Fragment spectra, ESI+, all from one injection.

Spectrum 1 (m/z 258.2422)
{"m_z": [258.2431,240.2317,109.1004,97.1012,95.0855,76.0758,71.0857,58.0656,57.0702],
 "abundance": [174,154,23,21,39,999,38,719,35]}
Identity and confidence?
C15H32NO2+; most likely C15H31NO2 as [M+H]+. No structure assigned. Elutes at 351 s.
Peak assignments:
- 58.0656 = C3H8N+
- 76.0758 = C3H10NO+
- 240.2317 = C15H30NO+ loss of H2O
- 258.2431 = C15H32NO2+ (precursor)
Chance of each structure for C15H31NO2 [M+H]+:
- Lauric isopropanolamide, CCCCCCCCCCCC(=O)NCC(C)O: 0.30
- N-(3-hydroxypropyl)dodecanamide, CCCCCCCCCCCC(=O)NCCCO: 0.03
- something else: 0.67

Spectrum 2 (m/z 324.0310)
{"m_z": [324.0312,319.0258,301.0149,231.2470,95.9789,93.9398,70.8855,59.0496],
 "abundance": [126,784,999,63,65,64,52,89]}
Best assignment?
Unknown. Elutes at 344 s.

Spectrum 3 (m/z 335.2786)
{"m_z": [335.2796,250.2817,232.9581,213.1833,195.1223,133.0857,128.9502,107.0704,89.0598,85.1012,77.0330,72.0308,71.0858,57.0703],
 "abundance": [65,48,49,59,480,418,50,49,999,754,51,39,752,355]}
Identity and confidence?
Composition C18H39O5+; not identified further. Elutes at 349 s.
Peak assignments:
- 57.0703 = C4H9+
- 71.0858 = C5H11+
- 85.1012 = C6H13+
- 107.0704 = C4H11O3+
- 195.1223 = C8H19O5+
- 335.2796 = C18H39O5+ (precursor)

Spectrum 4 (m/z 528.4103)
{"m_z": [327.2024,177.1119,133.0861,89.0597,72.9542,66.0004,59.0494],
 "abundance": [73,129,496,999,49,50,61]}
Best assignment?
C26H58NO9+; most likely C26H54O9 as [M+NH4]+. No structure assigned. Elutes at 344 s.
Peak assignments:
- 59.0494 = C3H7O+
- 89.0597 = C4H9O2+
- 133.0861 = C6H13O3+
- 177.1119 = C8H17O4+
- 327.2024 = C14H31O8+
Chance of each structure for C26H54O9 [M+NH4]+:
- CCCCCCCCCCC(O)COCCOCCOCCOCCOCCOCCOCCO: 0.15
- OCCCCCCCCCCCCOCCOCCOCCOCCOCCOCCOCCO (in silico): 0.05
- CCCCCCCCCCCC(O)OCCOCCOCCOCCOCCOCCOCCO (in silico): 0.03
- something else: 0.77

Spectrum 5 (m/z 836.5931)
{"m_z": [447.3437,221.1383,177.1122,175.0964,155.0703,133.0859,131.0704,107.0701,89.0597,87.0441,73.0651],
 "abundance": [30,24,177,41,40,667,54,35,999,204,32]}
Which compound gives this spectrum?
C40H86NO16+; most likely C40H82O16 as [M+NH4]+. No structure assigned. Class: Organooxygen compounds. Elutes at 353 s.
Peak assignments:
- 87.0441 = C4H7O2+
- 89.0597 = C4H9O2+
- 131.0704 = C6H11O3+
- 133.0859 = C6H13O3+
- 175.0964 = C8H15O4+
- 177.1122 = C8H17O4+

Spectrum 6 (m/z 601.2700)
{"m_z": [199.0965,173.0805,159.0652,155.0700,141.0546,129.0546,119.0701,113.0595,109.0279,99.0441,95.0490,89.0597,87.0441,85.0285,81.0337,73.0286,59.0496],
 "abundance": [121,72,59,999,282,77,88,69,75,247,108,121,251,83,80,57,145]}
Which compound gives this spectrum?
Best ion formula, uncertain: C25H45O16+. Elutes at 345 s.
Peak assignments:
- 59.0496 = C3H7O+
- 73.0286 = C3H5O2+
- 81.0337 = C5H5O+
- 85.0285 = C4H5O2+
- 87.0441 = C4H7O2+
- 89.0597 = C4H9O2+
- 95.0490 = C6H7O+
- 99.0441 = C5H7O2+
- 109.0279 = C6H5O2+
- 113.0595 = C6H9O2+
- 119.0701 = C5H11O3+
- 129.0546 = C6H9O3+
- 141.0546 = C7H9O3+
- 155.0700 = C8H11O3+
- 159.0652 = C7H11O4+
- 173.0805 = C8H13O4+
- 199.0965 = C10H15O4+

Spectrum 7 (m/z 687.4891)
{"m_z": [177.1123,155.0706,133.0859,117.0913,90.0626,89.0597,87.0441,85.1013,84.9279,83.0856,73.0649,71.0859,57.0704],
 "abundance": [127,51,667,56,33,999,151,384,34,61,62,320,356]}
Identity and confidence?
Composition C34H71O13+; not identified further. Class: Organooxygen compounds. Elutes at 359 s.
Peak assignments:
- 57.0704 = C4H9+
- 71.0859 = C5H11+
- 73.0649 = C4H9O+
- 83.0856 = C6H11+
- 85.1013 = C6H13+
- 87.0441 = C4H7O2+
- 89.0597 = C4H9O2+
- 117.0913 = C6H13O2+
- 133.0859 = C6H13O3+
- 155.0706 = C8H11O3+
- 177.1123 = C8H17O4+

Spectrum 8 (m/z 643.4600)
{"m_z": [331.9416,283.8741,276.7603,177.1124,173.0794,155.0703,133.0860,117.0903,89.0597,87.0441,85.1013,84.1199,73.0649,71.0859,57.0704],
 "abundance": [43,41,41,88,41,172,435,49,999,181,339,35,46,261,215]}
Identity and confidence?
Composition C32H67O12+; not identified further. Elutes at 357 s.
Peak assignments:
- 57.0704 = C4H9+
- 71.0859 = C5H11+
- 73.0649 = C4H9O+
- 85.1013 = C6H13+
- 87.0441 = C4H7O2+
- 89.0597 = C4H9O2+
- 117.0903 = C6H13O2+
- 133.0860 = C6H13O3+
- 155.0703 = C8H11O3+
- 177.1124 = C8H17O4+

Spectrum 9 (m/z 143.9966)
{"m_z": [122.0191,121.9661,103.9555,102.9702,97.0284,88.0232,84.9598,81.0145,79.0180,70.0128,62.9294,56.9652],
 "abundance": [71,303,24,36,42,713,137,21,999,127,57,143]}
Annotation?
No annotation. Elutes at 358 s.

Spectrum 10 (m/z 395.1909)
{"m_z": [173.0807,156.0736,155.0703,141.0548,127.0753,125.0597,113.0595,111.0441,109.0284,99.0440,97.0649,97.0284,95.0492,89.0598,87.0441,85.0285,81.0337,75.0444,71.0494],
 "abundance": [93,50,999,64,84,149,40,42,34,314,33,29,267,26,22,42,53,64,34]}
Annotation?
C17H31O10+; most likely C17H30O10 as [M+H]+. No structure assigned. Elutes at 340 s.
Peak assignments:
- 75.0444 = C3H7O2+
- 81.0337 = C5H5O+
- 85.0285 = C4H5O2+
- 95.0492 = C6H7O+
- 99.0440 = C5H7O2+
- 111.0441 = C6H7O2+
- 113.0595 = C6H9O2+
- 125.0597 = C7H9O2+
- 127.0753 = C7H11O2+
- 141.0548 = C7H9O3+
- 155.0703 = C8H11O3+
- 173.0807 = C8H13O4+
Chance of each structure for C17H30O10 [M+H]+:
- COCC1OC(OC2C3COC(O3)C(OC)C2OC)C(OC)C(OC)C1O (in silico): 0.10
- COCC1OC(OC2C3COC(O3)C(O)C2OC)C(OC)C(OC)C1OC (in silico): 0.03
- COCC1OC(OC2C=C(OC)C(O)OC2CO)C(OC)C(OC)C1OC: 0.03
- COCC1OC(OC2C3COC(O3)C(OC)C2OC)C(O)C(OC)C1OC (in silico): 0.03
- something else: 0.81

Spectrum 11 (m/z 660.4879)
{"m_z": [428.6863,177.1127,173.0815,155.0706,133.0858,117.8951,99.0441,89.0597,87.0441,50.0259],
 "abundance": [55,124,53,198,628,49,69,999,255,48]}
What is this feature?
C32H70NO12+; most likely C32H66O12 as [M+NH4]+. No structure assigned. Elutes at 345 s.
Peak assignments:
- 87.0441 = C4H7O2+
- 89.0597 = C4H9O2+
- 99.0441 = C5H7O2+
- 133.0858 = C6H13O3+
- 155.0706 = C8H11O3+
- 173.0815 = C8H13O4+
- 177.1127 = C8H17O4+
Chance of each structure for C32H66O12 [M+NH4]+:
- CCCCCCCCCCOCCOCCOCCOCCOCCOCCOCCOCCOCCOCCOCCO: 0.47
- something else: 0.53

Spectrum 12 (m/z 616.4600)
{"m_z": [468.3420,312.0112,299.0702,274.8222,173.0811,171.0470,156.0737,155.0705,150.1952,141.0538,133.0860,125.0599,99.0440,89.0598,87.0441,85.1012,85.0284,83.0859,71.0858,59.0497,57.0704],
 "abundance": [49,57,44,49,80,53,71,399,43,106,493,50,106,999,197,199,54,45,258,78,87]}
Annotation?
C30H66NO11+; most likely C30H62O11 as [M+NH4]+. No structure assigned. Class: Organooxygen compounds. Elutes at 350 s.
Peak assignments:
- 57.0704 = C4H9+
- 59.0497 = C3H7O+
- 71.0858 = C5H11+
- 83.0859 = C6H11+
- 85.0284 = C4H5O2+
- 85.1012 = C6H13+
- 87.0441 = C4H7O2+
- 89.0598 = C4H9O2+
- 99.0440 = C5H7O2+
- 125.0599 = C7H9O2+
- 133.0860 = C6H13O3+
- 141.0538 = C7H9O3+
- 155.0705 = C8H11O3+
- 173.0811 = C8H13O4+
Chance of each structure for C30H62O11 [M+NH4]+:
- CCCCCCCCCCOCCOCCOCCOCCOCCOCCOCCOCCOCCOCCO: 0.48
- CC(C)CCCCCCCOCCOCCOCCOCCOCCOCCOCCOCCOCCOCCO (in silico): 0.03
- something else: 0.49

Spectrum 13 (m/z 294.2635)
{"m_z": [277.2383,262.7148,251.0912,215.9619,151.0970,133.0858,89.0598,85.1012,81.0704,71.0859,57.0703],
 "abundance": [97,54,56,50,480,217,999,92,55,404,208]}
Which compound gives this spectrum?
C15H36NO4+; most likely C15H32O4 as [M+NH4]+. No structure assigned. Elutes at 346 s.
Peak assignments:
- 57.0703 = C4H9+
- 71.0859 = C5H11+
- 81.0704 = C6H9+
- 85.1012 = C6H13+
- 151.0970 = C6H15O4+
- 277.2383 = C15H33O4+ loss of NH3
Chance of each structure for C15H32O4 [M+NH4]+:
- 2-[2-(2-nonoxyethoxy)ethoxy]ethanol, CCCCCCCCCOCCOCCOCCO: 0.49
- 2-[2-[2-(7-methyloctoxy)ethoxy]ethoxy]ethanol, CC(C)CCCCCCOCCOCCOCCO: 0.04
- 2-[2-[2-(6-methyloctoxy)ethoxy]ethoxy]ethanol, CCC(C)CCCCCOCCOCCOCCO: 0.04
- something else: 0.43

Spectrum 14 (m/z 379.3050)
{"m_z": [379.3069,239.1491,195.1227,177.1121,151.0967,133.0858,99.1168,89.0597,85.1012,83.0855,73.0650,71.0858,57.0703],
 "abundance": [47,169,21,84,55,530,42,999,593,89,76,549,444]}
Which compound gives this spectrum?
Composition C20H43O6+; not identified further. Class: Organooxygen compounds. Elutes at 354 s.
Peak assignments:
- 57.0703 = C4H9+
- 71.0858 = C5H11+
- 73.0650 = C4H9O+
- 83.0855 = C6H11+
- 85.1012 = C6H13+
- 89.0597 = C4H9O2+
- 99.1168 = C7H15+
- 133.0858 = C6H13O3+
- 151.0967 = C6H15O4+
- 177.1121 = C8H17O4+
- 239.1491 = C10H23O6+
- 379.3069 = C20H43O6+ (precursor)

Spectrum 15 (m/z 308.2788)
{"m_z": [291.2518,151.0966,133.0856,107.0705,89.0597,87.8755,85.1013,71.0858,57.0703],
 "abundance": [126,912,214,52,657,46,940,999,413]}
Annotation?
C16H38NO4+; most likely C16H34O4 as [M+NH4]+. No structure assigned. Elutes at 346 s.
Peak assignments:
- 57.0703 = C4H9+
- 71.0858 = C5H11+
- 85.1013 = C6H13+
- 107.0705 = C4H11O3+
- 151.0966 = C6H15O4+
- 291.2518 = C16H35O4+ loss of NH3
Chance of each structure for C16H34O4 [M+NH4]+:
- 2-[2-(2-decoxyethoxy)ethoxy]ethanol, CCCCCCCCCCOCCOCCOCCO: 0.49
- 2-[2-[2-(8-methylnonoxy)ethoxy]ethoxy]ethanol, CC(C)CCCCCCCOCCOCCOCCO: 0.14
- 2-[2-[2-(3-methylnonoxy)ethoxy]ethoxy]ethanol, CCCCCCC(C)CCOCCOCCOCCO: 0.06
- 2-[2-[2-(7-methylnonoxy)ethoxy]ethoxy]ethanol, CCC(C)CCCCCCOCCOCCOCCO: 0.04
- something else: 0.27

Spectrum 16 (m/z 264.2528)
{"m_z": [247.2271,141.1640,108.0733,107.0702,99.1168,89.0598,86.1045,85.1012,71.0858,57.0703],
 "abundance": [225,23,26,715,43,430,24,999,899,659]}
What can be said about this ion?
C14H34NO3+; most likely C14H30O3 as [M+NH4]+. No structure assigned. Class: Organooxygen compounds. Elutes at 356 s.
Peak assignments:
- 57.0703 = C4H9+
- 71.0858 = C5H11+
- 85.1012 = C6H13+
- 99.1168 = C7H15+
- 107.0702 = C4H11O3+
- 247.2271 = C14H31O3+ loss of NH3
Chance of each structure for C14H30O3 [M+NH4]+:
- 2-(2-decoxyethoxy)ethanol, CCCCCCCCCCOCCOCCO: 0.13
- 2-[2-(7-methylnonoxy)ethoxy]ethanol, CCC(C)CCCCCCOCCOCCO: 0.10
- 2-[2-(8-methylnonoxy)ethoxy]ethanol, CC(C)CCCCCCCOCCOCCO: 0.05
- 2-[2-(3-methylnonoxy)ethoxy]ethanol, CCCCCCC(C)CCOCCOCCO: 0.03
- CC(C)CCCC(C)CCOCCOCCO (in silico): 0.03
- something else: 0.66

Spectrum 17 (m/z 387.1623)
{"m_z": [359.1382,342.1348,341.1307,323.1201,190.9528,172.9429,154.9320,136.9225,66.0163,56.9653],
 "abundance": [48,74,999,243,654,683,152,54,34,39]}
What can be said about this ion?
No confident match or formula. Elutes at 347 s.

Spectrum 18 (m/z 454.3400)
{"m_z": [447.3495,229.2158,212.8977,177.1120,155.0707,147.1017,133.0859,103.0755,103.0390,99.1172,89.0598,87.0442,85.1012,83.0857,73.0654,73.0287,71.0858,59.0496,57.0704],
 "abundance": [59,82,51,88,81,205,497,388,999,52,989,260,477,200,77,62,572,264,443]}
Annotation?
C22H48NO8+; most likely C22H44O8 as [M+NH4]+. No structure assigned. Elutes at 361 s.
Peak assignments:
- 57.0704 = C4H9+
- 59.0496 = C3H7O+
- 71.0858 = C5H11+
- 73.0287 = C3H5O2+
- 73.0654 = C4H9O+
- 83.0857 = C6H11+
- 85.1012 = C6H13+
- 87.0442 = C4H7O2+
- 89.0598 = C4H9O2+
- 99.1172 = C7H15+
- 103.0390 = C4H7O3+
- 103.0755 = C5H11O2+
- 133.0859 = C6H13O3+
- 147.1017 = C7H15O3+
- 155.0707 = C8H11O3+
- 177.1120 = C8H17O4+
- 229.2158 = C14H29O2+
Chance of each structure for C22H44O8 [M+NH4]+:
- CCCCCCCCCCOCCOCCOCCOCCOCCOCC(=O)O: 0.24
- something else: 0.76

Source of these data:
Sample origin: Homo sapiens
Mass spectrometer: Q Exactive
Preparation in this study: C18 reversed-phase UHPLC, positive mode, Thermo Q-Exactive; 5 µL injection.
Time: 10:00
Method: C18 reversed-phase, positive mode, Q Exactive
Title: SEED - - part 1 Jan 2018
